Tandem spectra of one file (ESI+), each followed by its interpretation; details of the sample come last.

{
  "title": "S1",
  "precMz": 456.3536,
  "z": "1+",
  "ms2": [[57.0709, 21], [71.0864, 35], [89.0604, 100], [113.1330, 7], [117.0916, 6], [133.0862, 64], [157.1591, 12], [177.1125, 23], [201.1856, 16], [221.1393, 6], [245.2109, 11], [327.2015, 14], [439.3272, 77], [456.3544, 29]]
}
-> Ion C22H50NO8+, likely [M+NH4]+ of C22H46O8; structure open. Class: Organooxygen compounds. Retention 177 s.
Chance of each structure for C22H46O8 [M+NH4]+: 47% CCCCCCCCOCCOCCOCCOCCOCCOCCOCCO | 9% CCCCC(CC)COCCOCCOCCOCCOCCOCCOCCO | 44% not listed

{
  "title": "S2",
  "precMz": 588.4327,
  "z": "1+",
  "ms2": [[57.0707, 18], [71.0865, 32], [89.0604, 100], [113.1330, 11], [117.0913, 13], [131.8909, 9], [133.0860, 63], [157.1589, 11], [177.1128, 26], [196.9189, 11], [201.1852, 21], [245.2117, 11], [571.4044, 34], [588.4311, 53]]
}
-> Ion C28H62NO11+, likely [M+NH4]+ of C28H58O11; structure open. Class: Organooxygen compounds. Retention 180 s.
Chance of each structure for C28H58O11 [M+NH4]+: 50% CCCCCCCCOCCOCCOCCOCCOCCOCCOCCOCCOCCOCCO | 6% CCCCC(CC)COCCOCCOCCOCCOCCOCCOCCOCCOCCOCCO | 44% not listed

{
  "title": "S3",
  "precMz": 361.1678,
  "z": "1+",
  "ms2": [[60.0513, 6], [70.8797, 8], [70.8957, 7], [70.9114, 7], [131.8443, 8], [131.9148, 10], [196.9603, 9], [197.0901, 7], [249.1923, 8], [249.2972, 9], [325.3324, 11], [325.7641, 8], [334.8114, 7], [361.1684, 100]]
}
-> No annotation. Retention 181 s.

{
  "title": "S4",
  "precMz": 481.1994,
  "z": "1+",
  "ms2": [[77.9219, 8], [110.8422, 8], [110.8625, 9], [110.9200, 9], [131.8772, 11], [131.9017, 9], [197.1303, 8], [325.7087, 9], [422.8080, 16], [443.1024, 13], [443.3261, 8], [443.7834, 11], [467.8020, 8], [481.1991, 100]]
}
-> Unassigned. Retention 186 s.

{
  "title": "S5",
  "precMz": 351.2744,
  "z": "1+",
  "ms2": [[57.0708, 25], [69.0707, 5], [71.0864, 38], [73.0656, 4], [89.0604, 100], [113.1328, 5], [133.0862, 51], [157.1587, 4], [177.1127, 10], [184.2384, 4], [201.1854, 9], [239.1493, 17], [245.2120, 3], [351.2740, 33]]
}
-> Ion C18H39O6+, likely [M+H]+ of C18H38O6; structure open. Class: Organooxygen compounds. Retention 188 s.
Chance of each structure for C18H38O6 [M+H]+: 50% 3,6,9,12,15-Pentaoxatricosan-1-ol, CCCCCCCCOCCOCCOCCOCCOCCO | 4% CCCCCC(CC)OCCOCCOCCOCCOCCO | 46% not listed

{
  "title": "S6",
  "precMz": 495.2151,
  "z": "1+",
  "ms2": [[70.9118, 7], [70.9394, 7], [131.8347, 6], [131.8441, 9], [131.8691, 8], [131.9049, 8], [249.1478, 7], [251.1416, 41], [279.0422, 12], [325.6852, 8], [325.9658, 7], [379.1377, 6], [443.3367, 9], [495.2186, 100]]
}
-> No confident match or formula. Retention 189 s.

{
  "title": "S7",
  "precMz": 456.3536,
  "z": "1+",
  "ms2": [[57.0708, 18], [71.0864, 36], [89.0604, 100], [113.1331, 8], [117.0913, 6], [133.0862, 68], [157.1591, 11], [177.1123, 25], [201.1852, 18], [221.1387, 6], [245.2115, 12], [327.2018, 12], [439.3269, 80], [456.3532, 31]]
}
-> Ion C22H50NO8+, likely [M+NH4]+ of C22H46O8; structure open. Class: Organooxygen compounds. Retention 191 s.
Chance of each structure for C22H46O8 [M+NH4]+: 47% CCCCCCCCOCCOCCOCCOCCOCCOCCOCCO | 9% CCCCC(CC)COCCOCCOCCOCCOCCOCCOCCO | 44% not listed

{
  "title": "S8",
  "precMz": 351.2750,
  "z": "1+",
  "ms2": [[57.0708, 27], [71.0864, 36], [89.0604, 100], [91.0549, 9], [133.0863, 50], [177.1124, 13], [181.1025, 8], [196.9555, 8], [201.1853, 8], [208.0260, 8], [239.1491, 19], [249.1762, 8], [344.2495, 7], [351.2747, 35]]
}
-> Ion C18H39O6+, likely [M+H]+ of C18H38O6; structure open. Class: Organooxygen compounds. Retention 196 s.
Chance of each structure for C18H38O6 [M+H]+: 50% 3,6,9,12,15-Pentaoxatricosan-1-ol, CCCCCCCCOCCOCCOCCOCCOCCO | 4% CCCCCC(CC)OCCOCCOCCOCCOCCO | 46% not listed

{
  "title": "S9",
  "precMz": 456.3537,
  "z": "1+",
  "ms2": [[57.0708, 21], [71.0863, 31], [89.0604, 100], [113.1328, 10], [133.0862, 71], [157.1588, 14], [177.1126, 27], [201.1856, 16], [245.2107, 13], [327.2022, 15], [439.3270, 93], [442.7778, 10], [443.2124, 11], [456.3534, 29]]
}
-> Ion C22H50NO8+, likely [M+NH4]+ of C22H46O8; structure open. Class: Organooxygen compounds. Retention 197 s.
Chance of each structure for C22H46O8 [M+NH4]+: 47% CCCCCCCCOCCOCCOCCOCCOCCOCCOCCO | 9% CCCCC(CC)COCCOCCOCCOCCOCCOCCOCCO | 44% not listed

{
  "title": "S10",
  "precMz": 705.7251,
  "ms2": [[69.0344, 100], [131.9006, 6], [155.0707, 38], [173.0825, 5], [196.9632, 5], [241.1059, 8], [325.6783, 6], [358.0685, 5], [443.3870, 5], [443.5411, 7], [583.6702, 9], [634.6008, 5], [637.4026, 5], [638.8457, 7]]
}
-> No confident match or formula. Retention 210 s.

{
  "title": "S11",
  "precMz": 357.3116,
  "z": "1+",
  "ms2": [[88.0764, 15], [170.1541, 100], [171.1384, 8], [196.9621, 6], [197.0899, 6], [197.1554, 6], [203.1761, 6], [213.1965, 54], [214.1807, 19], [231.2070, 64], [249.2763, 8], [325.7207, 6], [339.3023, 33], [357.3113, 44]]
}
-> Ion C20H41N2O3+, likely [M+H]+ of C20H40N2O3; structure open. Retention 210 s.

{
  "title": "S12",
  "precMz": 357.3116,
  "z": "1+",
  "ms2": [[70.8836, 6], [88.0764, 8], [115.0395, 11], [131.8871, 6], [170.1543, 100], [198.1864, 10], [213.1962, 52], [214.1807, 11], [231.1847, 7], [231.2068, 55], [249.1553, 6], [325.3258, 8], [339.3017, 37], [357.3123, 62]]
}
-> Ion C20H41N2O3+, likely [M+H]+ of C20H40N2O3; structure open. Retention 218 s.

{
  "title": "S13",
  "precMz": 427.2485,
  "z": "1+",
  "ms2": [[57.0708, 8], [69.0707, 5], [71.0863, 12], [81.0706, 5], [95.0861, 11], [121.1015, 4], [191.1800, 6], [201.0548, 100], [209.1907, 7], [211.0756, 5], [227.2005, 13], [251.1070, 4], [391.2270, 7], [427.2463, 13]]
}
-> The ion is C26H35O5+. Retention 222 s.

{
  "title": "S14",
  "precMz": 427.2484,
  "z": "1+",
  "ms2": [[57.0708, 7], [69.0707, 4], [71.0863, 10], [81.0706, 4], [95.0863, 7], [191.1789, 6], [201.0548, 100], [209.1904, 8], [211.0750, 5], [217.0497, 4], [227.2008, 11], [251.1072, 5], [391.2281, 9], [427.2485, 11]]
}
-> The ion is C26H35O5+. Retention 229 s.

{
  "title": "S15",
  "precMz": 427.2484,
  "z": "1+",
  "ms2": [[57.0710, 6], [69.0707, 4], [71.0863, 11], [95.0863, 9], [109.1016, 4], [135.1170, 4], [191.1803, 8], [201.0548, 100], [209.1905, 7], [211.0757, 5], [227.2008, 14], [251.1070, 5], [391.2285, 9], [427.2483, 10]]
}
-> The ion is C26H35O5+. Retention 236 s.

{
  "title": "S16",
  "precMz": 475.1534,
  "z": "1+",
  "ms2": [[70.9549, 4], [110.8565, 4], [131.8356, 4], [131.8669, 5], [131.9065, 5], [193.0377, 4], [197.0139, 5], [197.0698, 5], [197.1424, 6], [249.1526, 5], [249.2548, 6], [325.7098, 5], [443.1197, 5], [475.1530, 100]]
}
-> No confident match or formula. Retention 237 s.

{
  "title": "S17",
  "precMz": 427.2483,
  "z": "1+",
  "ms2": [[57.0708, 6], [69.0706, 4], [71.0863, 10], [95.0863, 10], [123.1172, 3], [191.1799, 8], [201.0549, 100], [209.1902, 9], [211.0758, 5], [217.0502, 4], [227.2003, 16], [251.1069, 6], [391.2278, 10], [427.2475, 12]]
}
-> The ion is C26H35O5+. Retention 242 s.

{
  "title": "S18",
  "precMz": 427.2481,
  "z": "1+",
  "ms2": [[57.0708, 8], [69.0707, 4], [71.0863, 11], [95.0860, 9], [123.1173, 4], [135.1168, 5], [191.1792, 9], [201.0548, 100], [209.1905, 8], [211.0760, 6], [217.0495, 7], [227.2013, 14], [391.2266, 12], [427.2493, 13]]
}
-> The ion is C26H35O5+. Retention 249 s.

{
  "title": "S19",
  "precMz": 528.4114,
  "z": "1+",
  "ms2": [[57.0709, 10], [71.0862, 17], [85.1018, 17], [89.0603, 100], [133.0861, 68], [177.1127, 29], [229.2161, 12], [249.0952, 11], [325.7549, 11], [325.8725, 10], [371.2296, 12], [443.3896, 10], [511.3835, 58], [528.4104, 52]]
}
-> Ion C26H58NO9+, likely [M+NH4]+ of C26H54O9; structure open. Class: Organooxygen compounds. Retention 253 s.
Chance of each structure for C26H54O9 [M+NH4]+: 53% CCCCCCCCCCOCCOCCOCCOCCOCCOCCOCCOCCO | 47% not listed

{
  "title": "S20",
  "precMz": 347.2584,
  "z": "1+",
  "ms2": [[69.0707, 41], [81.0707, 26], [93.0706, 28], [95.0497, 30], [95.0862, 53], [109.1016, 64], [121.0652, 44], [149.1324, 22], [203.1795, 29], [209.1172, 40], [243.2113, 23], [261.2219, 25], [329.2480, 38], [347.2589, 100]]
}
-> The ion is C22H35O3+. Retention 282 s.

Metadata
Organism or sample type: Halapricum desulfurican
MS platform: Q Exactive
Study design: Intact polar lipids of haloarchaea isolated from hypersaline lakes were profiled by LC-MS/MS. Each species or strain was run once, so the design compares organisms without replicates.
Material: archaeal cells, intact polar lipids
Strain: HSR12-1
Dataset: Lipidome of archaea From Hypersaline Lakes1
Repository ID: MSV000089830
